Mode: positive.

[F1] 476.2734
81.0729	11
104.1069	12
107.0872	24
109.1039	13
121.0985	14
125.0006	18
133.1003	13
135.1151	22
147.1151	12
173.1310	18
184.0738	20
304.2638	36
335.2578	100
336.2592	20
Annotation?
Composition C23H43NO7P+; not identified further. Class: Glycerophospholipids. (p = 0.97). RT = 364 s.
Peak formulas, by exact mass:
  104.1069 C5H14NO+
  125.0006 C2H6O4P+
  184.0738 C5H15NO4P+
  304.2638 C20H34NO+
  335.2578 C21H35O3+

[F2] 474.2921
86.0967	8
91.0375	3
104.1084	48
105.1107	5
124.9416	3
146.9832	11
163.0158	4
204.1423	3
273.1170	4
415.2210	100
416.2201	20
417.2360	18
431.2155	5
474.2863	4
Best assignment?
Composition C22H46NNaO6P+; not identified further. Class: Glycerophospholipids. (p = 0.99). RT = 372 s.
Peak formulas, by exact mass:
  86.0967 C5H12N+
  104.1084 C5H14NO+
  146.9832 C2H5NaO4P+
  415.2210 C19H37NaO6P+ (loss of C3H9N)
  416.2201 C18H36NNaO6P+ (loss of C4H10)
  417.2360 C19H39NaO6P+ (loss of C3H7N)

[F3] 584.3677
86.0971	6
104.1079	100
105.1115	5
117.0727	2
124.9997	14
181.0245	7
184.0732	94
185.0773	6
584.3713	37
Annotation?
Lipid: LPC 23:5 (C31H54NO7P, [M+H]+). RT = 380 s.
Peak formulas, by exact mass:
  86.0971 C5H12N+
  104.1079 C5H14NO+
  124.9997 C2H6O4P+
  184.0732 C5H15NO4P+
  584.3713 C31H55NO7P+ (precursor)

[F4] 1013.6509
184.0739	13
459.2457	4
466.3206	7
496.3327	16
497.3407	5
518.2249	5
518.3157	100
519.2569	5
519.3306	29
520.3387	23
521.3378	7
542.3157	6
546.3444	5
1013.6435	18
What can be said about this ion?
Composition C48H100N2NaO14P2+; not identified further. Class: Glycerophospholipids. (p = 0.99). RT = 392 s

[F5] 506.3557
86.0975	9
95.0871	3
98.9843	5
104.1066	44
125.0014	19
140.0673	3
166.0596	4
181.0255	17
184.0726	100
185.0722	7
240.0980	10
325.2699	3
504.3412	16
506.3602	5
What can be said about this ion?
[M+H]+ of LPC O-18:2, C26H52NO6P. (p = 0.93). RT = 393 s.
Peak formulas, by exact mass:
  86.0975 C5H12N+
  98.9843 H4O4P+
  104.1066 C5H14NO+
  181.0255 C5H10O5P+
  184.0726 C5H15NO4P+
  506.3602 C26H53NO6P+ (precursor)

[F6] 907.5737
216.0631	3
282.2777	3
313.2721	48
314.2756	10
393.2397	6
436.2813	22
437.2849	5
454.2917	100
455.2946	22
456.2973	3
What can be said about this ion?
Composition C42H89N2O14P2+; not identified further. Class: Glycerophospholipids. (p = 1.00). RT = 394 s.
Peak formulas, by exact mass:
  436.2813 C21H43NO6P+
  454.2917 C21H45NO7P+

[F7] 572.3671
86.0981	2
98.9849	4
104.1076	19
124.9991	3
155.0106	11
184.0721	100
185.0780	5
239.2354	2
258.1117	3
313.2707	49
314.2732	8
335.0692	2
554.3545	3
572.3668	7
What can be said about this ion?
Level 3: LPC 22:4 | C30H54NO7P | [M+H]+. RT = 412 s.
Peak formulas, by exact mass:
  98.9849 H4O4P+
  104.1076 C5H14NO+
  155.0106 C3H8O5P+
  572.3668 C30H55NO7P+ (precursor)

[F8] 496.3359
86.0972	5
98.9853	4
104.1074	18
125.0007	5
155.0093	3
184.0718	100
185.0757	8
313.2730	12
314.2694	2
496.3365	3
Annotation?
[M]+ of LPC 16:0, C24H51NO7P; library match, given at the level the spectrum supports. The spectrum gives chain length, not branching or attachment site. Belongs to lysophosphatidylcholine. RT = 412 s.
Peak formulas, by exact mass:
  86.0972 C5H12N+
  104.1074 C5H14NO+
  125.0007 C2H6O4P+
  313.2730 C19H37O3+
  496.3365 C24H51NO7P+ (precursor)

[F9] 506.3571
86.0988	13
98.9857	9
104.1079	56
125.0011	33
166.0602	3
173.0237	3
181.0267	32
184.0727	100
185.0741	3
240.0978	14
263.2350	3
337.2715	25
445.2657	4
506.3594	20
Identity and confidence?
[M+H]+ of LPC O-18:2, C26H52NO6P. (p = 0.93). RT = 417 s.
Peak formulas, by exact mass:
  104.1079 C5H14NO+
  125.0011 C2H6O4P+
  181.0267 C5H10O5P+
  184.0727 C5H15NO4P+
  506.3594 C26H53NO6P+ (precursor)

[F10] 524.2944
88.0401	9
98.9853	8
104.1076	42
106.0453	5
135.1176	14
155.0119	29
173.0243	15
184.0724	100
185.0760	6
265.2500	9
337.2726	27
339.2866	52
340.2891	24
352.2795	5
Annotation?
[M+H]+ of LPS 18:1, C24H46NO9P. (p = 0.94). RT = 420 s.
Peak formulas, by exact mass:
  88.0401 C3H6NO2+
  98.9853 H4O4P+
  104.1076 C5H14NO+
  135.1176 C10H15+
  155.0119 C3H8O5P+
  184.0724 C9H12O4+•
  337.2726 C21H37O3+

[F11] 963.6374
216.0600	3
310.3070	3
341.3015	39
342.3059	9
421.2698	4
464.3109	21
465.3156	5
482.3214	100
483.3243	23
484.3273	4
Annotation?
Composition C46H97N2O14P2+; not identified further. Class: Glycerophospholipids. (p = 0.95). RT = 430 s

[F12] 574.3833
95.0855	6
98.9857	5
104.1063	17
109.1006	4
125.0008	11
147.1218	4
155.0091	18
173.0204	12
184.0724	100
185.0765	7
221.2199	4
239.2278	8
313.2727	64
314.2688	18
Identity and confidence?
Lipid: LPC 22:3 (C30H56NO7P, [M+H]+). RT = 430 s.
Peak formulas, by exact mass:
  95.0855 C7H11+
  104.1063 C5H14NO+
  109.1006 C8H13+
  125.0008 C2H6O4P+
  173.0204 C3H10O6P+
  184.0724 C9H12O4+•
  313.2727 C19H37O3+
  314.2688 C18H36NO3+

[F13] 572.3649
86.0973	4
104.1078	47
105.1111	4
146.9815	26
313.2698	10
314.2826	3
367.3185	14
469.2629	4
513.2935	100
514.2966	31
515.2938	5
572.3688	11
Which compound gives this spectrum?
Likely formula C28H56NO7P ([M+Na]+, ion C28H56NNaO7P+). Class: Glycerophospholipids. (p = 0.99). RT = 443 s.
Peak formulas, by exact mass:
  104.1078 C5H14NO+
  146.9815 C2H5NaO4P+
  367.3185 C21H44NaO3+
  513.2935 C25H47NaO7P+ (loss of C3H9N)
  572.3688 C28H56NNaO7P+ (precursor)

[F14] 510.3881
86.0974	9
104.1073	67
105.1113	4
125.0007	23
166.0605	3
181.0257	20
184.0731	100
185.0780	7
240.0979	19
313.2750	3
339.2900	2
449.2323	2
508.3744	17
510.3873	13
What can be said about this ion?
Level 3: C26H56NO6P | [M+H]+ | LPC O-18:0 or isomer. The spectrum gives chain length, not branching or attachment site. Compound class: ether lysophosphatidylcholine. RT = 447 s.
Peak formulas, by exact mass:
  104.1073 C5H14NO+
  125.0007 C2H6O4P+
  181.0257 C5H10O5P+
  184.0731 C5H15NO4P+
  510.3873 C26H57NO6P+ (precursor)

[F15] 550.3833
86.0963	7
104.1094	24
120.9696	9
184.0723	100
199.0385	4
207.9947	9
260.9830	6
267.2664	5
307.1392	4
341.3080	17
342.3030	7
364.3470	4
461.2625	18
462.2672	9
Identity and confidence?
Composition C28H57NO7P+; not identified further. Class: Glycerophospholipids. (p = 1.00). RT = 453 s.
Peak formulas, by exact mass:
  86.0963 C5H12N+
  120.9696 C2H2O4P+
  184.0723 C9H12O4+•
  341.3080 C21H41O3+
  342.3030 C20H40NO3+

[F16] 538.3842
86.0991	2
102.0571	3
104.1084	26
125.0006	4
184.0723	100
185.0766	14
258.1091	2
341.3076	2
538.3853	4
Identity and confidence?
[M+H]+ of LPC 19:0, C27H56NO7P (rule-based lipid annotation). RT = 456 s.
Peak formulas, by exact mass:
  104.1084 C5H14NO+
  125.0006 C2H6O4P+
  184.0723 C9H12O4+•
  538.3853 C27H57NO7P+ (precursor)

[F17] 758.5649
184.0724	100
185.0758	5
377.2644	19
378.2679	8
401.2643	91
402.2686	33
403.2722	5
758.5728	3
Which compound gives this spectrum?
Fragments are those of a phosphatidylcholine. Mass fits PC 34:2, C42H80NO8P, as [M+H]+. RT = 470 s.
Peak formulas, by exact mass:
  184.0724 C9H12O4+•
  758.5728 C42H81NO8P+ (precursor)

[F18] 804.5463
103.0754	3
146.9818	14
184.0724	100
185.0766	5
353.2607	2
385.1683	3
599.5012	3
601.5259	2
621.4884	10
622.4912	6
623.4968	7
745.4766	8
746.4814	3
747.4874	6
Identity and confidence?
Composition C46H79NO8P+; not identified further. Class: Glycerophospholipids. (p = 0.94). RT = 494 s.
Peak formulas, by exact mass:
  184.0724 C9H12O4+•

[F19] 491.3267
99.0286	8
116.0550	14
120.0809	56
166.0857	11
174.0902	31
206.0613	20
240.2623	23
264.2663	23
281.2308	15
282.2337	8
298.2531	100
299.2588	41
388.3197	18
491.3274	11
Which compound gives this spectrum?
Likely formula C28H46N2O3S ([M+H]+, ion C28H47N2O3S+). Class: Carboxylic acids and derivatives. (p = 0.92). RT = 558 s.
Possible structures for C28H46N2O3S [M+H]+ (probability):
  CCCCCCCCCCCCCCCC1NC(C(=O)NC(Cc2ccccc2)C(=O)O)CS1 (in silico): 19%
  other: 81%
Peak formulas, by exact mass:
  120.0809 C8H10N+
  166.0857 C9H12NO2+
  206.0613 C14H8NO+
  281.2308 C18H33S+
  298.2531 C21H32N+
  388.3197 C25H42NO2+
  491.3274 C28H47N2O3S+ (precursor)

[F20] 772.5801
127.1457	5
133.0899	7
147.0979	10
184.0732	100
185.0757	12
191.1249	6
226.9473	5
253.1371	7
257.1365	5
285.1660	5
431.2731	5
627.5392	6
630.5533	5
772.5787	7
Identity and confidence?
Composition C43H83NO8P+; not identified further. Class: Glycerophospholipids. (p = 0.99). RT = 572 s.
Peak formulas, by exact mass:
  184.0732 C5H15NO4P+
  285.1660 C22H21+
  627.5392 C41H71O4+
  772.5787 C43H83NO8P+ (precursor)

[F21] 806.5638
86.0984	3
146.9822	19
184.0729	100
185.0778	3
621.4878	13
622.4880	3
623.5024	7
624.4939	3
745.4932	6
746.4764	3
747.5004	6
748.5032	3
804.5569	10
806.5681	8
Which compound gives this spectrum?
Likely formula C46H80NO8P ([M+H]+, ion C46H81NO8P+). Class: Glycerophospholipids. (p = 0.92). RT = 788 s.
Peak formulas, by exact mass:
  184.0729 C5H15NO4P+
  747.5004 C43H72O8P+ (loss of C3H9N)
  806.5681 C46H81NO8P+ (precursor)

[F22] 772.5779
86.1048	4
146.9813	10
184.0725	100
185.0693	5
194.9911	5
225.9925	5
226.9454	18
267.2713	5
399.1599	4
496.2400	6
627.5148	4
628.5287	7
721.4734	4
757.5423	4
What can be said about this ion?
Composition C43H83NO8P+; not identified further. Class: Glycerophospholipids. (p = 1.00). RT = 791 s.
Peak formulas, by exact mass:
  184.0725 C9H12O4+•
  627.5148 C37H72O5P+

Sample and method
Species: Mus musculus
Instrument: maXis 4G
Study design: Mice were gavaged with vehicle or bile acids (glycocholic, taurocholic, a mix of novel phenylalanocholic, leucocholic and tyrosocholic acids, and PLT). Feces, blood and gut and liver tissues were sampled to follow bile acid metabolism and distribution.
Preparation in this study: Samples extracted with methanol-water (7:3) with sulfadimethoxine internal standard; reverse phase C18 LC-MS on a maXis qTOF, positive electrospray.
Extract: methanol-water (7:3)
Treatment: vehicle
Material: stomach
Study: Bile acids gavage experiment
Accession: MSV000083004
